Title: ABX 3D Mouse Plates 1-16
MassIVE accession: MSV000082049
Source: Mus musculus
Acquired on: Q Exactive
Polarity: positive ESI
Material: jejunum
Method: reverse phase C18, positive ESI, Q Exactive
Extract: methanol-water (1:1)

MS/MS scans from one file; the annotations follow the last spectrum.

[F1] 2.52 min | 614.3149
343.1620 : 19 C14H23N4O6+
272.1606 : 89 C12H22N3O4+
230.0775 : 30 C8H12N3O5+
229.0938 : 11 C8H13N4O4+
202.0822 : 12 C7H12N3O4+
197.1287 : 48 C10H17N2O2+
169.1337 : 67 C9H17N2O+
129.1022 : 19
110.0714 : 19 C5H8N3+
86.0966 : 85 C5H12N+
84.0809 : 15 C5H10N+
84.0446 : 12 C4H6NO+
72.0811 : 22 C4H10N+
70.0655 : 100 C4H8N+
[F2] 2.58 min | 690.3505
435.1911 : 50 C17H31N4O7S+
268.1292 : 18 C12H18N3O4+
251.1062 : 26
233.0956 : 15
190.0535 : 22 C7H12NO3S+
185.1287 : 34 C9H17N2O2+
185.0924 : 25 C8H13N2O3+
167.0818 : 22 C8H11N2O2+
157.1338 : 32 C8H17N2O+
157.0975 : 26 C7H13N2O2+
150.0586 : 20 C5H12NO2S+
86.0966 : 69 C5H12N+
84.0446 : 15 C4H6NO+
70.0655 : 100 C4H8N+
[F3] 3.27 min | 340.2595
227.1757 : 20 C12H23N2O2+
200.1837 : 2
199.1806 : 43 C11H23N2O+
177.0549 : 2
120.0808 : 4
110.0712 : 1
87.0999 : 2
86.0966 : 100 C5H12N+
84.0809 : 2
84.0447 : 1
72.0810 : 3
70.0655 : 5 C4H8N+
[F4] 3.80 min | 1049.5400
537.2690 : 5
536.2654 : 52
518.2561 : 10
500.2426 : 3
480.2727 : 3
478.2620 : 3
412.2534 : 4
411.2510 : 60
393.2415 : 6
335.2368 : 5
148.0040 : 100
126.0220 : 13 C2H8NO3S+
86.0966 : 4 C5H12N+
70.0655 : 8 C4H8N+
[F5] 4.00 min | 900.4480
491.2488 : 13
219.1504 : 7 C13H19N2O+
211.1441 : 12 C11H19N2O2+
183.1493 : 32 C10H19N2O+
136.0758 : 27 C8H10NO+
129.1024 : 34
120.0808 : 56 C8H10N+
110.0713 : 20 C5H8N3+
101.0712 : 11 C4H9N2O+
86.0965 : 75 C5H12N+
84.0810 : 33 C5H10N+
84.0447 : 19 C4H6NO+
72.0811 : 44 C4H10N+
70.0655 : 100 C4H8N+
[F6] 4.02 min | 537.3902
537.3904 : 100 precursor
519.3784 : 17 C30H51N2O5+ (loss of H2O)
501.3684 : 19 C30H49N2O4+ (loss of 2 H2O)
483.3585 : 27 C30H47N2O3+ (loss of 3 H2O)
337.2526 : 25
319.2423 : 15
209.1327 : 17 C16H17+
148.0040 : 44
147.1129 : 44 C6H15N2O2+
130.0864 : 59 C6H12NO2+
129.1024 : 61
126.0221 : 15
86.0966 : 12
84.0810 : 87 C5H10N+
[F7] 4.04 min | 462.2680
462.2673 : 28 precursor
337.2524 : 39 C24H33O+
319.2420 : 27 C24H31+
227.1434 : 25 C16H19O+
213.1640 : 14 C16H21+
209.1326 : 33 C16H17+
208.0640 : 21 C7H14NO4S+
199.1482 : 21 C15H19+
185.1326 : 13 C14H17+
159.1170 : 26 C12H15+
157.1013 : 11 C12H13+
145.1013 : 12 C11H13+
126.0221 : 100 C2H8NO3S+
107.0856 : 11 C8H11+
[F8] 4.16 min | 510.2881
510.2892 : 100 precursor
493.2787 : 8
492.2790 : 49 C27H42NO5S+ (loss of H2O)
474.2690 : 20 C27H40NO4S+ (loss of 2 H2O)
353.2487 : 15 C24H33O2+
335.2368 : 7 C24H31O+
159.1173 : 17 C12H15+
158.0278 : 6 C6H8NO2S+
157.1013 : 6 C12H13+
133.1013 : 6 C10H13+
109.1014 : 8 C8H13+
86.0966 : 28 C5H12N+
72.0810 : 6 C4H10N+
70.0655 : 18 C4H8N+
[F9] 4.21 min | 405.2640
405.2638 : 80 precursor
387.2539 : 95 C24H35O4+ (loss of H2O)
369.2432 : 100 C24H33O3+ (loss of 2 H2O)
351.2315 : 76 C24H31O2+ (loss of 3 H2O)
341.2475 : 24 C23H33O2+ (loss of CH2O2 + H2O)
333.2220 : 12 C24H29O+ (loss of H8O4)
185.1327 : 27 C14H17+
159.1174 : 21 C12H15+
145.1012 : 12 C11H13+
126.0221 : 37
109.1015 : 11 C8H13+
95.0856 : 21 C7H11+
85.0286 : 24 C4H5O2+
81.0702 : 22 C6H9+
[F10] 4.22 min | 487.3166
469.3065 : 36 C28H41N2O4+ (loss of H2O)
452.2793 : 19 C28H38NO4+ (loss of H2O + NH3)
337.2527 : 92 C24H33O+
319.2421 : 49 C24H31+
295.2057 : 14 C21H27O+
227.1436 : 18 C16H19O+
225.1640 : 9 C17H21+
213.1640 : 15 C16H21+
211.1483 : 11 C16H19+
209.1328 : 24 C16H17+
133.0609 : 100 C4H9N2O3+
88.0396 : 10 C3H6NO2+
87.0555 : 30 C3H7N2O+
86.0964 : 14 C5H12N+
[F11] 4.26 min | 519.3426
483.3225 : 43 C29H43N2O4+ (loss of 2 H2O)
337.2527 : 85 C24H33O+
319.2422 : 44
295.2057 : 13 C21H27O+
227.1433 : 14 C16H19O+
213.1640 : 14 C16H21+
209.1326 : 22 C16H17+
166.0535 : 26 C11H6N2+•
148.0040 : 50
147.0766 : 100 C5H11N2O3+
130.0500 : 76 C5H8NO3+
129.0660 : 67 C5H9N2O2+
101.0711 : 15 C4H9N2O+
84.0446 : 21 C4H6NO+
[F12] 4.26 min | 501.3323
483.3246 : 33
337.2527 : 100 C24H33O+
319.2424 : 45 C24H31+
289.1798 : 41 C18H25O3+
227.1428 : 19 C16H19O+
209.1329 : 22 C16H17+
191.1069 : 28 C12H15O2+
152.0786 : 19
151.0755 : 77 C9H11O2+
147.0766 : 93 C5H11N2O3+
130.0500 : 81 C5H8NO3+
129.0659 : 55 C5H9N2O2+
86.0966 : 20 C5H12N+
84.0446 : 30 C4H6NO+
[F13] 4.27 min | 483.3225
465.2747 : 14
464.2752 : 39
339.2628 : 21
338.2567 : 23 C19H34N2O3+•
337.2533 : 44 C24H33O+
319.2426 : 22 C24H31+
227.1443 : 17 C16H19O+
209.1325 : 21 C16H17+
147.0764 : 29 C5H11N2O3+
130.0500 : 22 C5H8NO3+
128.0179 : 72
126.0221 : 100
107.0855 : 16 C8H11+
81.0700 : 14 C6H9+
[F14] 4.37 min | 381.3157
381.3156 : 100 precursor
363.3055 : 38 C27H39+ (loss of H2O)
201.1635 : 19 C15H21+
173.1329 : 23 C13H17+
161.1330 : 18 C12H17+
159.1173 : 22 C12H15+
149.1326 : 15 C11H17+
147.1169 : 17 C11H15+
135.1174 : 10 C10H15+
127.1121 : 16 C8H15O+
109.1014 : 22 C8H13+
107.0858 : 20 C8H11+
95.0856 : 19 C7H11+
81.0701 : 25 C6H9+
[F15] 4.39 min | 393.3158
393.3168 : 100 precursor
253.1957 : 25 C19H25+
251.1798 : 16 C19H23+
225.1646 : 25 C17H21+
211.1485 : 10 C16H19+
171.1173 : 19 C13H15+
165.1281 : 10 C11H17O+
159.1171 : 9 C12H15+
157.1014 : 9 C12H13+
147.1165 : 15 C11H15+
143.0856 : 18 C11H11+
107.0855 : 9 C8H11+
95.0857 : 17 C7H11+
81.0702 : 16 C6H9+
[F16] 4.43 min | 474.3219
474.3198 : 10 precursor
456.3118 : 44 C28H42NO4+ (loss of H2O)
337.2530 : 63 C24H33O+
319.2422 : 37
227.1792 : 9 C17H23+
227.1437 : 15 C16H19O+
213.1641 : 11 C16H21+
209.1327 : 24 C16H17+
202.1077 : 14 C9H16NO4+
199.1480 : 9 C15H19+
159.1173 : 9 C12H15+
120.0657 : 100 C4H10NO3+
102.0551 : 36 C4H8NO2+
74.0604 : 26
[F17] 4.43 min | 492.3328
456.3116 : 46 C28H42NO4+ (loss of 2 H2O)
337.2527 : 63
319.2426 : 31
227.1792 : 10 C17H23+
227.1434 : 15 C16H19O+
213.1635 : 13 C16H21+
211.1491 : 8 C16H19+
209.1326 : 22 C16H17+
202.1079 : 11 C9H16NO4+
145.1017 : 7 C11H13+
120.0657 : 100 C4H10NO3+
102.0551 : 32 C4H8NO2+
86.0966 : 9
74.0604 : 24
[F18] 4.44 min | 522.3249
522.3256 : 12 precursor
504.3151 : 31
379.2999 : 23 C27H39O+
175.1486 : 12 C13H19+
173.1326 : 13 C13H17+
161.1328 : 22 C12H17+
159.1170 : 24 C12H15+
147.1169 : 14 C11H15+
145.1017 : 14 C11H13+
126.0222 : 100 C2H8NO3S+
109.1012 : 16 C8H13+
107.0857 : 12 C8H11+
95.0856 : 17 C7H11+
81.0701 : 12 C6H9+
[F19] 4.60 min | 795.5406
389.2693 : 18 C24H37O4+
371.2586 : 36 C24H35O3+
354.2515 : 10
353.2480 : 100 C24H33O2+
335.2371 : 49 C24H31O+
317.2266 : 19 C24H29+
297.1847 : 9 C20H25O2+
271.1694 : 33 C18H23O2+
253.1589 : 16 C18H21O+
245.1537 : 16 C16H21O2+
235.1484 : 16 C18H19+
227.1434 : 9 C16H19O+
225.1641 : 6 C17H21+
209.1326 : 8 C16H17+
[F20] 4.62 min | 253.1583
253.1590 : 74 precursor
236.1510 : 10
235.1485 : 100 C18H19+ (loss of H2O)
224.1250 : 8
220.1255 : 16 C17H16+•
209.1327 : 24 C16H17+ (loss of C2H4O)
207.1171 : 12 C16H15+ (loss of C2H6O)
197.1326 : 13 C15H17+ (loss of C3H4O)
195.1165 : 10 C15H15+ (loss of C3H6O)
193.1015 : 40 C15H13+ (loss of C3H8O)
183.1170 : 9 C14H15+ (loss of C4H6O)
181.1014 : 11 C14H13+ (loss of C4H8O)
169.1016 : 13 C13H13+ (loss of C5H8O)
143.0857 : 26 C11H11+

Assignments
F1 (614.3149): Likely formula C26H43N7O10 ([M+H]+, ion C26H44N7O10+). Likely class: Polypeptides.
F2 (690.3505): Likely formula C29H51N7O10S ([M+H]+, ion C29H52N7O10S+). Likely class: Polypeptides.
F3 (340.2595): Ion formula C18H34N3O3+; adduct and structure open. Another ion of the same compound would help confirm this.
F4 (1049.5400): Ion formula C52H86N2NaO14S2+; adduct and structure open. Likely class: Steroids and steroid derivatives.
F5 (900.4480): Likely formula C47H61N7O11 ([M+H]+, ion C47H62N7O11+).
F6 (537.3902): [M+H]+ of Lys-CA (C30H52N2O6); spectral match. CC(CCC(=O)NC(CCCCN)C(=O)O)C1CCC2C3C(O)CC4CC(O)CCC4(C)C3CC(O)C12C Could also be Lys-bMCA (CC(CCC(=O)NC(CCCCN)C(=O)O)C1CCC2C3C(O)C(O)C4CC(O)CCC4(C)C3CCC12C).
F7 (462.2680): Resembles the [M+H-2H2O]+ spectrum of (((7a,12b)-7,12-dihydroxy-24-oxocholan-24-yl)amino)ethanesulfonic acid (CC(CCC(=O)NCCS(=O)(=O)O)C1CCC2C3C(O)CC4CCCCC4(C)C3CC(O)C12C, m/z 464.2829); the precursor differs by -H2. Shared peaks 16, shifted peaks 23. That gives C26H40NO4S+. The formula is firmer than the structure.
F8 (510.2881): Tentative composition C27H44NO6S+.
F9 (405.2640): Likely formula C24H36O5 ([M+H]+, ion C24H37O5+). Likely class: Steroids and steroid derivatives.
Possible structures for C24H36O5 [M+H]+ (probability): 0.15 12alpha-hydroxy-3,7-diketocholanic acid, CC(CCC(=O)O)C1CCC2C3C(=O)CC4CC(=O)CCC4(C)C3CC(O)C12C; 0.09 3alpha,12alpha-Dihydroxy-6-oxo-5beta-chol-7-en-24-oic Acid, CC(CCC(=O)O)C1CCC2C3=CC(=O)C4CC(O)CCC4(C)C3CC(O)C21C; 0.04 6,7-diketolithocholic acid, CC(CCC(=O)O)C1CCC2C3C(=O)C(=O)C4CC(O)CCC4(C)C3CCC12C; 0.04 3alpha-Hydroxy-1,7-dioxo-5beta-cholan-24-oic Acid, CC(CCC(=O)O)C1CCC2C3C(=O)CC4CC(O)CC(=O)C4(C)C3CCC12C; 0.03 2beta,3beta-Dihydroxy-6-oxo-5alpha-chol-7-en-24-oic acid, CC(CCC(=O)O)C1CCC2C3=CC(=O)C4CC(O)C(O)CC4(C)C3CCC21C; 0.65 something else
F10 (487.3166): Ion formula C28H43N2O5+; adduct and structure open. Likely class: Steroids and steroid derivatives.
F11 (519.3426): Ion formula C29H47N2O6+; adduct and structure open. Likely class: Steroids and steroid derivatives.
F12 (501.3323): Ion formula C29H45N2O5+; adduct and structure open. Likely class: Steroids and steroid derivatives.
F13 (483.3225): Ion formula C29H43N2O4+; adduct and structure open. Another ion of the same compound would help confirm this.
F14 (381.3157): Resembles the [M+H-H2O]+ spectrum of 24-oxocholesterol (LMST01010133) (CC(C)C(=O)CCC(C)C1CCC2C3CC=C4CC(O)CCC4(C)C3CCC12C, m/z 383.3308); the precursor differs by -H2. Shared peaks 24, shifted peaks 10. That gives C27H41O+. The formula is firmer than the structure.
F15 (393.3158): Formula only (level 4): ion C28H41O+; adduct uncertain.
F16 (474.3219): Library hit: Thr-CA; C28H47NO7; [M+H-2H2O]+; CC(O)C(NC(=O)CCC(C)C1CCC2C3C(O)CC4CC(O)CCC4(C)C3CC(O)C12C)C(=O)O. Could also be Thr-bMCA (CC(O)C(NC(=O)CCC(C)C1CCC2C3C(O)C(O)C4CC(O)CCC4(C)C3CCC12C)C(=O)O).
F17 (492.3328): [M+H-H2O]+ of Thr-CA (C28H47NO7); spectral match. CC(O)C(NC(=O)CCC(C)C1CCC2C3C(O)CC4CC(O)CCC4(C)C3CC(O)C12C)C(=O)O
F18 (522.3249): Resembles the [M+H-2H2O]+ spectrum of (((7a,12b)-7,12-dihydroxy-24-oxocholan-24-yl)amino)ethanesulfonic acid (CC(CCC(=O)NCCS(=O)(=O)O)C1CCC2C3C(O)CC4CCCCC4(C)C3CC(O)C12C, m/z 464.2829); the precursor differs by +C3H6O. (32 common, 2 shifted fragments) That gives C29H48NO5S+. The scaffold is a hypothesis.
F19 (795.5406): Ion formula C48H75O9+; adduct and structure open. Another ion of the same compound would help confirm this.
F20 (253.1583): Ion formula C18H21O+; adduct and structure open. Co-elutes with F19, which gives this ion as a fragment: possibly formed in the source.
